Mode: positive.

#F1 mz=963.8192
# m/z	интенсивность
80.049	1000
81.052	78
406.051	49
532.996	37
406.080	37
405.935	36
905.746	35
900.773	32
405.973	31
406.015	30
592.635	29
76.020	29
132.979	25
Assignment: No confident match or formula. Observed at 15.0 min. Energy setting: 27.

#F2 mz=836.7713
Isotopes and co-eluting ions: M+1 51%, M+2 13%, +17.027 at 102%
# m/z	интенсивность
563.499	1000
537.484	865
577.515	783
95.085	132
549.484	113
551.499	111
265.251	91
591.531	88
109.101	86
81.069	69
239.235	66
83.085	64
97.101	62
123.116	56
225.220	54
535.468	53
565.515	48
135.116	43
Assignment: Lipid: TG 49:1 (C52H98O6, [M+NH4]+). Sum composition; the individual chains are not resolved. Observed at 15.1 min. Energy setting: 27.
Assigned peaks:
- 81.069: C6H9+
- 83.085: C6H11+
- 95.085: C7H11+
- 97.101: C7H13+
- 109.101: C8H13+
- 123.116: C9H15+
- 135.116: C10H15+
- 225.220: C15H29O+
- 239.235: C16H31O+
- 265.251: C18H33O+
- 535.468: C34H63O4+
- 537.484: C34H65O4+
- 549.484: C35H65O4+
- 551.499: C35H67O4+
- 563.499: C36H67O4+
- 565.515: C36H69O4+
- 577.515: C37H69O4+
- 591.531: C38H71O4+

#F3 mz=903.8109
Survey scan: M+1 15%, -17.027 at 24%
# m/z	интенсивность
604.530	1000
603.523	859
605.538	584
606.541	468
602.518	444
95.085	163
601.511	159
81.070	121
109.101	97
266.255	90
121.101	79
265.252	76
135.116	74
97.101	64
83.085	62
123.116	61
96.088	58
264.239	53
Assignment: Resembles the [M+NH4]+ spectrum of TG 52:3 (m/z 874.7858); the precursor differs by +CH3N. That gives C56H103NO6 ([M+NH4]+). The formula is firmer than the structure. Observed at 15.0 min. Energy setting: 27.
Assigned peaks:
- 81.070: C6H9+
- 83.085: C6H11+
- 95.085: C7H11+
- 97.101: C7H13+
- 109.101: C8H13+
- 121.101: C9H13+
- 123.116: C9H15+
- 135.116: C10H15+
- 604.530: C38H70NO4+

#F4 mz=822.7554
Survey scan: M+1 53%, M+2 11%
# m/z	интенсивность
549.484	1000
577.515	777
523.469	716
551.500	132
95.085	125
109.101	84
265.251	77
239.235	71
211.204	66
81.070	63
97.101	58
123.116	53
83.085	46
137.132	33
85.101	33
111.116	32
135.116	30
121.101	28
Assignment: Level 3: TG 48:1 | C51H96O6 | [M+NH4]+. Only the total of carbons and double bonds is known. Observed at 15.0 min. Energy setting: 27.
Assigned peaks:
- 81.070: C6H9+
- 83.085: C6H11+
- 95.085: C7H11+
- 97.101: C7H13+
- 109.101: C8H13+
- 123.116: C9H15+
- 211.204: C14H27O+
- 239.235: C16H31O+
- 265.251: C18H33O+
- 523.469: C33H63O4+
- 549.484: C35H65O4+
- 551.500: C35H67O4+
- 577.515: C37H69O4+

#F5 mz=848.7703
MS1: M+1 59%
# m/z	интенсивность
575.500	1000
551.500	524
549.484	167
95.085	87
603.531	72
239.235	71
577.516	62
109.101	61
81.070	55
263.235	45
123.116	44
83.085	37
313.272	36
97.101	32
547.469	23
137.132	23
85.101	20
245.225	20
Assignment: triacylglycerol; TG 50:2; C53H98O6; [M+NH4]+. Observed at 15.0 min. Energy setting: 27.
Assigned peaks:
- 81.070: C6H9+
- 95.085: C7H11+
- 109.101: C8H13+
- 123.116: C9H15+
- 239.235: C16H31O+
- 263.235: C18H31O+
- 549.484: C35H65O4+
- 551.500: C35H67O4+
- 575.500: C37H67O4+
- 577.516: C37H69O4+
- 603.531: C39H71O4+

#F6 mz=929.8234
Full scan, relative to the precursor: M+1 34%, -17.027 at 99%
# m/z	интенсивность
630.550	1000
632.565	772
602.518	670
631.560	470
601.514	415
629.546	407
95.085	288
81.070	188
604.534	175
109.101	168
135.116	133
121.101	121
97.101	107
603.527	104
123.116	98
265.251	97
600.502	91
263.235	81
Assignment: Ion C58H109N2O6+; neutral C58H105NO6, RDBE 7; structure open. Observed at 15.0 min. Energy setting: 27.
Assigned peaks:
- 81.070: C6H9+
- 95.085: C7H11+
- 97.101: C7H13+
- 109.101: C8H13+
- 121.101: C9H13+
- 123.116: C9H15+
- 135.116: C10H15+
- 263.235: C18H31O+
- 265.251: C18H33O+

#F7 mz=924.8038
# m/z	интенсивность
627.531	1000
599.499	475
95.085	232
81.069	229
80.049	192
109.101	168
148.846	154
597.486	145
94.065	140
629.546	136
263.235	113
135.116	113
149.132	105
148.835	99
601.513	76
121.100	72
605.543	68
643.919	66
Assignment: triacylglycerol; TG 56:6; C59H102O6; [M+NH4]+. Only the total of carbons and double bonds is known. Observed at 15.0 min. Energy setting: 27.
Assigned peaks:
- 80.049: C5H6N+
- 81.069: C6H9+
- 94.065: C6H8N+
- 95.085: C7H11+
- 109.101: C8H13+
- 121.100: C9H13+
- 135.116: C10H15+
- 149.132: C11H17+
- 263.235: C18H31O+
- 597.486: C39H65O4+
- 599.499: C39H67O4+
- 601.513: C39H69O4+
- 605.543: C39H73O4+
- 627.531: C41H71O4+
- 629.546: C41H73O4+

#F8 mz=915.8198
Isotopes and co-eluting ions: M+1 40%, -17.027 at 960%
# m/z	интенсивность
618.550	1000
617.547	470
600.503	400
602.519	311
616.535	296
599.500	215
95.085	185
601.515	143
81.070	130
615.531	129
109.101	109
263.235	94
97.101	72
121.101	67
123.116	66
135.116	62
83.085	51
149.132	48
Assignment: Ion formula C57H107N2O6+; adduct and structure open. This ion alone may not settle the call. Confidence 0.90. Observed at 15.0 min. Energy setting: 27.
Assigned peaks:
- 81.070: C6H9+
- 83.085: C6H11+
- 95.085: C7H11+
- 97.101: C7H13+
- 109.101: C8H13+
- 121.101: C9H13+
- 123.116: C9H15+
- 135.116: C10H15+
- 149.132: C11H17+
- 263.235: C18H31O+

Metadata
Sample origin: Helicoverpa armigera
Instrument: Thermo Fusion Tribrid Orbitrap
Study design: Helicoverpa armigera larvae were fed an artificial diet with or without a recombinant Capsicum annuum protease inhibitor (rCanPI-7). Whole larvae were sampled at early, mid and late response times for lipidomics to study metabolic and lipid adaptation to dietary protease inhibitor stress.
Medium: artificial diet
Treatment: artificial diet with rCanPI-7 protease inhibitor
Material: whole larvae
Time: mid response (12-24 h)
Method: positive mode
Data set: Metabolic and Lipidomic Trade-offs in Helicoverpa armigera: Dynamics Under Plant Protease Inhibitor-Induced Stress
